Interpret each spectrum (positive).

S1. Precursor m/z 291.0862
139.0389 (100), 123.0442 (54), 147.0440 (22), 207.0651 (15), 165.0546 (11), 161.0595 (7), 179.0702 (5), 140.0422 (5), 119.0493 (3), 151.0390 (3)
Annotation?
C15H14O6, seen as [M+H]+. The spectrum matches epicatechin, c1cc(O)c(O)cc1C1Oc2cc(O)cc(O)c2CC1O (MSI level 2). Alternative with the same formula: 3`,4,4`,5,7-Pentahydroxyflavan (Oc1cc(O)c2c(c1)OC(c1ccc(O)c(O)c1)CC2O). tR 1.3 min.
Fragment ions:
- m/z 119.0493 C8H7O+
- m/z 123.0442 C7H7O2+
- m/z 139.0389 C7H7O3+
- m/z 147.0440 C9H7O2+
- m/z 151.0390 C8H7O3+
- m/z 161.0595 C10H9O2+
- m/z 165.0546 C9H9O3+
- m/z 179.0702 C10H11O3+
- m/z 207.0651 C11H11O4+ (C4H4O2 lost)

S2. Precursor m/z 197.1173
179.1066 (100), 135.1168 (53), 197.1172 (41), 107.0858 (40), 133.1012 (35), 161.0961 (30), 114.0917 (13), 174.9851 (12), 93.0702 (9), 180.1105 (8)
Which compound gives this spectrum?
Putatively Loliolide (C11H16O3, [M+H]+): CC1(C)CC(O)CC2(C)OC(=O)C=C12. Compound class: Organoheterocyclic compounds > Benzofurans. tR 2.3 min.
Fragment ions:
- m/z 93.0702 C7H9+
- m/z 107.0858 C8H11+ (C3H6O3 lost)
- m/z 161.0961 C11H13O+ (2 H2O lost)
- m/z 179.1066 C11H15O2+ (H2O lost)
- m/z 197.1172 C11H17O3+ (precursor)

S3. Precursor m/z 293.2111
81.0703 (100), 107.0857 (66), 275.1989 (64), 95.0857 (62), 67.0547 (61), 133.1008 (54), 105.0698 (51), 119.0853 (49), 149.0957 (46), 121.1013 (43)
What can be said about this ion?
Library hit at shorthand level: FA 18:3;O2 | C18H30O4 | [M+H-H2O]+. Only the carbons, unsaturation and extra oxygens of the chain are known. tR 3.3 min.
Fragment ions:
- m/z 67.0547 C5H7+
- m/z 81.0703 C6H9+
- m/z 95.0857 C7H11+
- m/z 105.0698 C8H9+
- m/z 107.0857 C8H11+
- m/z 119.0853 C9H11+
- m/z 149.0957 C10H13O+

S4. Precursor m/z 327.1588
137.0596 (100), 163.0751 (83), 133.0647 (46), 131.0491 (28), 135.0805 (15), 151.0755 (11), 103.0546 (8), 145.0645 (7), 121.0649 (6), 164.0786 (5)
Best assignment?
C20H26O6, seen as [M+H-2H2O]+. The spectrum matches Secoisolariciresinol, COc1cc(CC(CO)C(CO)Cc2ccc(O)c(OC)c2)ccc1O (MSI level 2). No standard was run, so an isomer is possible. tR 3.6 min.
Fragment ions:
- m/z 103.0546 C8H7+
- m/z 121.0649 C8H9O+
- m/z 131.0491 C9H7O+
- m/z 133.0647 C9H9O+
- m/z 135.0805 C9H11O+
- m/z 137.0596 C8H9O2+ (piece *Cc1ccc(O)c(OC)c1)
- m/z 145.0645 C10H9O+
- m/z 151.0755 C9H11O2+
- m/z 163.0751 C10H11O2+

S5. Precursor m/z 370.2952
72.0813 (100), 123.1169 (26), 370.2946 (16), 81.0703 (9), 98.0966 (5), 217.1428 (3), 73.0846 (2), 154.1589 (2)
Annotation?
Methyl 1,2,2,6,6-pentamethyl-4-piperidinyl sebacate, C21H39NO4, [M+H]+, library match (level 2). SMILES C1(C)(C)CC(OC(=O)CCCCCCCCC(=O)OC)CC(C)(C)N1C. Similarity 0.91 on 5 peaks. tR 3.6 min.
Fragment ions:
- m/z 72.0813 C4H10N+
- m/z 81.0703 C6H9+
- m/z 98.0966 C6H12N+
- m/z 154.1589 C10H20N+ (piece *C1CC(C)(C)N(C)C(C)(C)C1)
- m/z 370.2946 C21H40NO4+ (precursor)

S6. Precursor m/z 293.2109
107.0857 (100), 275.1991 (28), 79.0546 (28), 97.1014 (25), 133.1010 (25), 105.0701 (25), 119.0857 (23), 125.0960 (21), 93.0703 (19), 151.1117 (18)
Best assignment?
C18H30O4, [M+H-H2O]+: FA 18:3;O2 or an isomer (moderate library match). tR 4.0 min.
Fragment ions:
- m/z 79.0546 C6H7+
- m/z 93.0703 C7H9+
- m/z 97.1014 C7H13+
- m/z 105.0701 C8H9+
- m/z 107.0857 C8H11+
- m/z 119.0857 C9H11+
- m/z 125.0960 C8H13O+
- m/z 151.1117 C10H15O+

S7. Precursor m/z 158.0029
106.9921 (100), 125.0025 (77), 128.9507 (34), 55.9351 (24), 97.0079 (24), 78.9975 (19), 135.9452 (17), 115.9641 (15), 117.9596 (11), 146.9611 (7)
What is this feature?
No confident match or formula. tR 4.0 min.

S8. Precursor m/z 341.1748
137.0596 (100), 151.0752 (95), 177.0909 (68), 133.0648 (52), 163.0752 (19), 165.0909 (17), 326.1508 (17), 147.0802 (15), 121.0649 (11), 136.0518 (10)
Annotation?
Unknown. tR 4.0 min.

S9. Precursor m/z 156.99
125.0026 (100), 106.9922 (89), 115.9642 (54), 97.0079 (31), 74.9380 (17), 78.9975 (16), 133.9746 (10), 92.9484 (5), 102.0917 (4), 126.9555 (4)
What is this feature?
Unknown. tR 4.1 min.

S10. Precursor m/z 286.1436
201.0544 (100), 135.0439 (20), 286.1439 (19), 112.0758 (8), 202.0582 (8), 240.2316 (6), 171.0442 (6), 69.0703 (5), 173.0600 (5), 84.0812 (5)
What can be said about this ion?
Putatively Piperine (C17H19NO3, [M+H]+): O=C(C=CC=Cc1ccc2c(c1)OCO2)N1CCCCC1. Class: Alkaloids and derivatives. tR 4.5 min.
Fragment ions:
- m/z 69.0703 C5H9+
- m/z 84.0812 C5H10N+ tetrahydropyridinium (piperidine type)
- m/z 112.0758 C6H10NO+ (piece *C(=O)N1CCCCC1)
- m/z 135.0439 C8H7O2+
- m/z 171.0442 C11H7O2+
- m/z 173.0600 C11H9O2+ (piece *C=CC=Cc1ccc2c(c1)OCO2)
- m/z 201.0544 C12H9O3+ (piece *C(=O)C=CC=Cc1ccc2c(c1)OCO2)
- m/z 286.1439 C17H20NO3+ (precursor)

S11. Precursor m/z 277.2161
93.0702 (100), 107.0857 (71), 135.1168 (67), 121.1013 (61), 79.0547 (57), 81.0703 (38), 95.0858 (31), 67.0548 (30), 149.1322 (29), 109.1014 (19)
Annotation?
C18H30O3, seen as [M+H-H2O]+: FA 18:3;O. tR 5.0 min.
Fragment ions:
- m/z 67.0548 C5H7+
- m/z 79.0547 C6H7+
- m/z 81.0703 C6H9+
- m/z 93.0702 C7H9+
- m/z 95.0858 C7H11+
- m/z 107.0857 C8H11+
- m/z 109.1014 C8H13+
- m/z 149.1322 C11H17+

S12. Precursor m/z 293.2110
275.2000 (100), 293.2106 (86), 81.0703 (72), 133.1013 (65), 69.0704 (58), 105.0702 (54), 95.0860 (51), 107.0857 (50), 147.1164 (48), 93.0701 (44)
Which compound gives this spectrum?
C18H32O5, seen as [M+H-2H2O]+: FA 18:2;O3. The places of the oxygens and of any double bond are not determined. (fatty acid). tR 5.1 min.
Fragment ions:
- m/z 69.0704 C5H9+
- m/z 81.0703 C6H9+
- m/z 93.0701 C7H9+
- m/z 95.0860 C7H11+
- m/z 105.0702 C8H9+
- m/z 107.0857 C8H11+
- m/z 275.2000 C18H27O2+ (H2O lost)
- m/z 293.2106 C18H29O3+ (precursor)

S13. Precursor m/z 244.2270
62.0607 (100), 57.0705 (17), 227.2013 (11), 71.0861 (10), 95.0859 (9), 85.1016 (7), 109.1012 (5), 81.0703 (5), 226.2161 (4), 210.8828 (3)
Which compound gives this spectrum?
N-acylethanolamine; NAE 12:0; C14H29NO2; [M+H]+. Branching and the place of the chain on the backbone are not determined. tR 5.1 min.
Fragment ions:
- m/z 57.0705 C4H9+
- m/z 62.0607 C2H8NO+
- m/z 71.0861 C5H11+
- m/z 81.0703 C6H9+
- m/z 85.1016 C6H13+
- m/z 95.0859 C7H11+
- m/z 109.1012 C8H13+
- m/z 227.2013 C14H27O2+ (NH3 lost)

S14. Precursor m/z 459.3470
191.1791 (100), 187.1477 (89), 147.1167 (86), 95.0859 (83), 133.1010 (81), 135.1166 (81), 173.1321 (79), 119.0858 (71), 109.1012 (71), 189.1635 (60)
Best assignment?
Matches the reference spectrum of Platanic acid. Formula C29H46O4, ion [M+H]+, structure CC(=O)C1CCC2(C(=O)O)CCC3(C)C(CCC4C5(C)CCC(O)C(C)(C)C5CCC43C)C12. No standard was run, so an isomer is possible. tR 5.2 min.
Fragment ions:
- m/z 95.0859 C7H11+
- m/z 109.1012 C8H13+
- m/z 119.0858 C9H11+
- m/z 173.1321 C13H17+
- m/z 187.1477 C14H19+
- m/z 189.1635 C14H21+
- m/z 191.1791 C14H23+

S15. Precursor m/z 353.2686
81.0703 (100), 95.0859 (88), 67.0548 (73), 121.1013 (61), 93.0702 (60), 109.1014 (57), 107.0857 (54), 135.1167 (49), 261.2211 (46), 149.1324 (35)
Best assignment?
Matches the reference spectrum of MG 18:3: C21H36O4, ion [M+H]+. tR 5.2 min.
Fragment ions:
- m/z 67.0548 C5H7+
- m/z 81.0703 C6H9+
- m/z 93.0702 C7H9+
- m/z 95.0859 C7H11+
- m/z 107.0857 C8H11+
- m/z 109.1014 C8H13+
- m/z 149.1324 C11H17+
- m/z 261.2211 C18H29O+ (C3H8O3 lost)

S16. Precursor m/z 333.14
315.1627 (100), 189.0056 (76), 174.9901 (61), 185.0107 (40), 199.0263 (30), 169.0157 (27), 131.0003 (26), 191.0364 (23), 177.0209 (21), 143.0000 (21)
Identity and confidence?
Unknown. tR 5.3 min.

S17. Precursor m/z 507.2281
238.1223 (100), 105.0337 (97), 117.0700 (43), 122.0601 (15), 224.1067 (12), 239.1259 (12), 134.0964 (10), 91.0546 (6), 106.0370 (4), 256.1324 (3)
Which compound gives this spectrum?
Asperphenamate, C32H30N2O4, [M+H]+, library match (level 2). SMILES c1(C(=O)NC(Cc2ccccc2)C(=O)OCC(Cc2ccccc2)NC(=O)c2ccccc2)ccccc1 Stereochemistry is not determined. (Organic acids and derivatives / Carboxylic acids and derivatives). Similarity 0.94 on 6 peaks. tR 5.4 min.
Fragment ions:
- m/z 105.0337 C7H5O+ benzoyl
- m/z 117.0700 C9H9+
- m/z 122.0601 C7H8NO+ (piece *NC(=O)c1ccccc1)
- m/z 134.0964 C9H12N+
- m/z 224.1067 C15H14NO+ (piece *C(Cc1ccccc1)NC(=O)c1ccccc1)
- m/z 238.1223 C16H16NO+ (piece *CC(Cc1ccccc1)NC(=O)c1ccccc1)

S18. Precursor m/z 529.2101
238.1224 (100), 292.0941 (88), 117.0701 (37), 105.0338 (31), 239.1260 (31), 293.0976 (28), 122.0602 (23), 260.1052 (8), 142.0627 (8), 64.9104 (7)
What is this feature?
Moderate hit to Asperphenamate, O=C(NC(COC(=O)C(Cc1ccccc1)NC(=O)c1ccccc1)Cc1ccccc1)c1ccccc1; C32H30N2O4 as [M+Na]+. The formula is firmer than the structure. Class: Organic acids and derivatives / Carboxylic acids and derivatives. tR 5.4 min.
Fragment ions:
- m/z 105.0338 C7H5O+
- m/z 117.0701 C9H9+
- m/z 122.0602 C7H8NO+
- m/z 238.1224 C16H16NO+
- m/z 260.1052 C16H15NNaO+
- m/z 292.0941 C16H15NNaO3+

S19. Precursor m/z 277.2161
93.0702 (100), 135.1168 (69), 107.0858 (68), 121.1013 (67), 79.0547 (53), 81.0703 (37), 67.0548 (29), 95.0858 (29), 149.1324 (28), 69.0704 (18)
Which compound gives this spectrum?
C18H30O3, seen as [M+H-H2O]+: FA 18:3;O. tR 5.4 min.
Fragment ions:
- m/z 67.0548 C5H7+
- m/z 69.0704 C5H9+
- m/z 79.0547 C6H7+
- m/z 81.0703 C6H9+
- m/z 93.0702 C7H9+
- m/z 95.0858 C7H11+
- m/z 107.0858 C8H11+
- m/z 149.1324 C11H17+

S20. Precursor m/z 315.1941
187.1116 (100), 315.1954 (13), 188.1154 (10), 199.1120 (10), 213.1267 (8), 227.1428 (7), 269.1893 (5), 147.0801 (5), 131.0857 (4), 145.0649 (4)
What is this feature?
Putatively 1,4a-dimethyl-9-oxo-7-propan-2-yl-3,4,10,10a-tetrahydro-2H-phenanthrene-1-carboxylic acid (C20H26O3, [M+H]+): CC(C)c1ccc2c(c1)C(=O)CC1C(C)(C(=O)O)CCCC21C. tR 5.4 min.
Fragment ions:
- m/z 131.0857 C10H11+
- m/z 145.0649 C10H9O+
- m/z 147.0801 C10H11O+
- m/z 187.1116 C13H15O+
- m/z 199.1120 C14H15O+
- m/z 213.1267 C15H17O+
- m/z 227.1428 C16H19O+ (C4H8O2 lost)
- m/z 315.1954 C20H27O3+ (precursor)

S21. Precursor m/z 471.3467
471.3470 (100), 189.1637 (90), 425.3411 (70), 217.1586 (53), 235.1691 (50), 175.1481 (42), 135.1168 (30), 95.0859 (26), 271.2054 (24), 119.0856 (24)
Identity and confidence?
Putatively enoxolone (C30H46O4, [M+H]+): CC1(C(=O)O)CCC2(C)CCC3(C)C(=CC(=O)C4C5(C)CCC(O)C(C)(C)C5CCC43C)C2C1 Could also be CC1(C(=O)O)CCC2(C)CCC3(C)C(=C2C1)CC(=O)C1C2(C)CCC(O)C(C)(C)C2CCC13C. Class: Lipids and lipid-like molecules > Prenol lipids. tR 5.7 min.
Fragment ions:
- m/z 95.0859 C7H11+
- m/z 119.0856 C9H11+
- m/z 175.1481 C13H19+
- m/z 189.1637 C14H21+
- m/z 217.1586 C15H21O+
- m/z 235.1691 C15H23O2+
- m/z 271.2054 C19H27O+
- m/z 425.3411 C29H45O2+ (CH2O2 lost)
- m/z 471.3470 C30H47O4+ (precursor)

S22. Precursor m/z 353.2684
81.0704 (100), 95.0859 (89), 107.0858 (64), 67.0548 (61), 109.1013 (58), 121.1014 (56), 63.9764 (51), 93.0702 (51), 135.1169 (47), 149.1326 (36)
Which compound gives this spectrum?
MG 18:3, C21H36O4, [M+H]+ (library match). Double-bond position and branching are not determined. tR 5.8 min.
Fragment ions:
- m/z 67.0548 C5H7+
- m/z 81.0704 C6H9+
- m/z 93.0702 C7H9+
- m/z 95.0859 C7H11+
- m/z 107.0858 C8H11+
- m/z 109.1013 C8H13+
- m/z 149.1326 C11H17+

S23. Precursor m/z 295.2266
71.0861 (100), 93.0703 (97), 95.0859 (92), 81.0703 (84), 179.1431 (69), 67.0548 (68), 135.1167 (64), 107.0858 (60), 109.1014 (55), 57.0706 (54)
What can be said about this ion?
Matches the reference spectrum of FA 18:3;O: C18H30O3, ion [M+H]+. The places of the oxygens and of any double bond are not determined. tR 5.8 min.
Fragment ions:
- m/z 57.0706 C4H9+
- m/z 67.0548 C5H7+
- m/z 71.0861 C5H11+
- m/z 81.0703 C6H9+
- m/z 93.0703 C7H9+
- m/z 95.0859 C7H11+
- m/z 107.0858 C8H11+
- m/z 109.1014 C8H13+
- m/z 179.1431 C12H19O+

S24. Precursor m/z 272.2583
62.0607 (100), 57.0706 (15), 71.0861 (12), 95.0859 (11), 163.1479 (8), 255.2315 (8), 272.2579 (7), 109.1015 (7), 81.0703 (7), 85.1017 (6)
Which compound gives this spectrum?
Lipid: NAE 14:0 (C16H33NO2, [M+H]+). Branching and the place of the chain on the backbone are not determined. tR 6.0 min.
Fragment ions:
- m/z 57.0706 C4H9+
- m/z 62.0607 C2H8NO+
- m/z 71.0861 C5H11+
- m/z 81.0703 C6H9+
- m/z 85.1017 C6H13+
- m/z 95.0859 C7H11+
- m/z 109.1015 C8H13+
- m/z 255.2315 C16H31O2+ (NH3 lost)
- m/z 272.2579 C16H34NO2+ (precursor)

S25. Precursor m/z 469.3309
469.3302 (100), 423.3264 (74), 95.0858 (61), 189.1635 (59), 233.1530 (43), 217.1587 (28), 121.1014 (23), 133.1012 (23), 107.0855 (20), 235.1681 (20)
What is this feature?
Level 3: C30H44O4 | [M+H]+ | C1C2=C3CC(=O)C4C5(C)CCC(=O)C(C)(C)C5CCC4(C)C3(C)CCC2(C)CCC1(C)C(=O)O or isomer. tR 6.1 min.
Fragment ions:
- m/z 95.0858 C7H11+
- m/z 107.0855 C8H11+
- m/z 189.1635 C14H21+
- m/z 217.1587 C15H21O+
- m/z 233.1530 C15H21O2+
- m/z 423.3264 C29H43O2+ (CH2O2 lost)
- m/z 469.3302 C30H45O4+ (precursor)

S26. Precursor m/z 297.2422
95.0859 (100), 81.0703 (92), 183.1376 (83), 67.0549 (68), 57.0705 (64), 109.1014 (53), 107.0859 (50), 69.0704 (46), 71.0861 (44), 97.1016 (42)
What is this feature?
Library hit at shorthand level: FA 18:2;O | C18H32O3 | [M+H]+. Only the carbons, unsaturation and extra oxygens of the chain are known. Compound class: fatty acid. tR 6.3 min.
Fragment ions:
- m/z 57.0705 C4H9+
- m/z 67.0549 C5H7+
- m/z 69.0704 C5H9+
- m/z 71.0861 C5H11+
- m/z 81.0703 C6H9+
- m/z 95.0859 C7H11+
- m/z 97.1016 C7H13+
- m/z 107.0859 C8H11+
- m/z 109.1014 C8H13+

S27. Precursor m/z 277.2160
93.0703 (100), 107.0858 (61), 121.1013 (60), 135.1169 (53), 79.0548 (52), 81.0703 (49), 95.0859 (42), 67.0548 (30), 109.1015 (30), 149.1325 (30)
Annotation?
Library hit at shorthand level: FA 18:3;O | C18H30O3 | [M+H-H2O]+. The places of the oxygens and of any double bond are not determined. (fatty acid). tR 6.4 min.
Fragment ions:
- m/z 67.0548 C5H7+
- m/z 79.0548 C6H7+
- m/z 81.0703 C6H9+
- m/z 93.0703 C7H9+
- m/z 95.0859 C7H11+
- m/z 107.0858 C8H11+
- m/z 109.1015 C8H13+
- m/z 149.1325 C11H17+

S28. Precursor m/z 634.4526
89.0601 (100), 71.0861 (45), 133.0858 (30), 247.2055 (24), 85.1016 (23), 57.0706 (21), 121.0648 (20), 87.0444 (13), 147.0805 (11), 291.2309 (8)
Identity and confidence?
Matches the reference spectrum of Nonoxynol-9. Formula C33H60O10, ion [M+NH4]+, structure CCCCCCCCCc1ccc(OCCOCCOCCOCCOCCOCCOCCOCCOCCO)cc1. Stereochemistry is not determined. tR 6.4 min.
Fragment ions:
- m/z 57.0706 C4H9+ (piece *CCCC)
- m/z 71.0861 C5H11+ (piece *CCCCC)
- m/z 85.1016 C6H13+ (piece *CCCCCC)
- m/z 87.0444 C4H7O2+
- m/z 89.0601 C4H9O2+ (piece *CCOCCO)
- m/z 121.0648 C8H9O+
- m/z 147.0805 C10H11O+
- m/z 247.2055 C17H27O+ (piece *CCOc1ccc(CCCCCCCCC)cc1)

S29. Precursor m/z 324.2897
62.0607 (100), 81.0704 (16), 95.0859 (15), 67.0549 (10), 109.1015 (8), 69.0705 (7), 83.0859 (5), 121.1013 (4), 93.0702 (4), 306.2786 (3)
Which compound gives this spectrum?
Lipid NAE 18:2 (C20H37NO2, [M+H]+), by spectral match. The chain is known only by its carbons and double bonds. (N-acylethanolamine). tR 6.5 min.
Fragment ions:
- m/z 62.0607 C2H8NO+
- m/z 67.0549 C5H7+
- m/z 69.0705 C5H9+
- m/z 81.0704 C6H9+
- m/z 83.0859 C6H11+
- m/z 93.0702 C7H9+
- m/z 95.0859 C7H11+
- m/z 109.1015 C8H13+
- m/z 306.2786 C20H36NO+ (H2O lost)

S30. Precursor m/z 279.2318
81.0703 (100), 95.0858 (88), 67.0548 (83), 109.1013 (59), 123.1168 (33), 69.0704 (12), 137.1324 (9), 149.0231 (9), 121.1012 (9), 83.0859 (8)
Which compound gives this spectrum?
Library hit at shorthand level: FA 18:2;O | C18H32O3 | [M+H-H2O]+. tR 6.9 min.
Fragment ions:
- m/z 67.0548 C5H7+
- m/z 69.0704 C5H9+
- m/z 81.0703 C6H9+
- m/z 83.0859 C6H11+
- m/z 95.0858 C7H11+
- m/z 109.1013 C8H13+
- m/z 137.1324 C10H17+

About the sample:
Organism: Euphorbiaceae
Acquired on: Q-Exactive Plus
Preparation in this study: Crude EtOAc extracts of plant material; LC-MS/MS on Q-Exactive Plus, data-dependent MS2, positive ionisation.
Method: Q-Exactive Plus, ddMS2, positive mode
Extract: ethyl acetate
Material: plant crude extract
Setting: New Caledonia
Data set: New Caledonian Euphorbiaceae part2
